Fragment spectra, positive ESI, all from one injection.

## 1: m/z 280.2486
(57.070) 0.16 C4H9+, (71.086) 0.23 C5H11+, (89.060) 0.79, (107.071) 0.05 C4H11O3+, (133.086) 0.13, (151.097) 1.00 C6H15O4+, (263.222) 0.11 C14H31O4+
C14H34NO4+; most likely C14H30O4 as [M+NH4]+. No structure assigned. Confidence 0.98. RT 412 s.
Candidates for C14H30O4 [M+NH4]+, with the chance of each: 2-[2-(2-octoxyethoxy)ethoxy]ethanol, CCCCCCCCOCCOCCOCCO, p=43%; something else, p=57%

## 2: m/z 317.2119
(58.065) 0.03, (67.054) 0.03 C5H7+, (69.033) 0.03, (72.081) 0.03, (81.034) 0.04 C5H5O+, (81.070) 0.06 C6H9+, (91.054) 0.02, (95.049) 0.16 C6H7O+, (95.086) 0.03 C7H11+, (105.070) 0.03, (107.086) 0.02, (109.101) 0.07 C8H13+, (119.086) 0.04 C9H11+, (121.101) 0.03 C9H13+, (123.081) 0.03 C8H11O+, (123.117) 0.28 C9H15+, (137.096) 0.03 C9H13O+, (139.075) 0.05 C8H11O2+, (151.075) 0.05 C9H11O2+, (151.112) 0.68 C10H15O+, (153.091) 0.06 C9H13O2+, (163.112) 0.03, (165.091) 0.23 C10H13O2+, (193.086) 0.04 C11H13O3+, (217.159) 0.03, (221.154) 0.07 C14H21O2+, (299.201) 0.05 C20H27O2+, (317.211) 1.00 C20H29O3+ (precursor)
Ion formula C20H29O3+; adduct and structure open. Confidence 1.00. RT 410 s.

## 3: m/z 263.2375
(57.070) 0.17 C4H9+, (69.070) 0.19 C5H9+, (71.086) 0.21 C5H11+, (81.070) 0.88 C6H9+, (85.065) 0.12 C5H9O+, (89.060) 0.35, (93.070) 0.24 C7H9+, (95.086) 1.00 C7H11+, (99.081) 0.18 C6H11O+, (107.086) 0.36 C8H11+, (109.101) 0.34 C8H13+, (111.081) 0.24 C7H11O+, (119.086) 0.23 C9H11+, (121.101) 0.24 C9H13+, (123.117) 0.14 C9H15+, (133.101) 0.24 C10H13+, (135.117) 0.59 C10H15+, (147.117) 0.15 C11H15+, (149.133) 0.25 C11H17+, (151.097) 0.17, (155.143) 0.13 C10H19O+, (161.133) 0.13 C12H17+, (163.148) 0.13 C12H19+, (175.148) 0.12 C13H19+, (189.164) 0.27 C14H21+, (205.196) 0.13 C15H25+, (245.227) 0.37 C18H29+, (263.238) 0.35 C18H31O+ (precursor)
Ion formula C18H31O+; adduct and structure open. Confidence 1.00. RT 418 s.

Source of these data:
Organism listed for the study: Cyanobacteria
Mass spectrometer: Q Exactive
Study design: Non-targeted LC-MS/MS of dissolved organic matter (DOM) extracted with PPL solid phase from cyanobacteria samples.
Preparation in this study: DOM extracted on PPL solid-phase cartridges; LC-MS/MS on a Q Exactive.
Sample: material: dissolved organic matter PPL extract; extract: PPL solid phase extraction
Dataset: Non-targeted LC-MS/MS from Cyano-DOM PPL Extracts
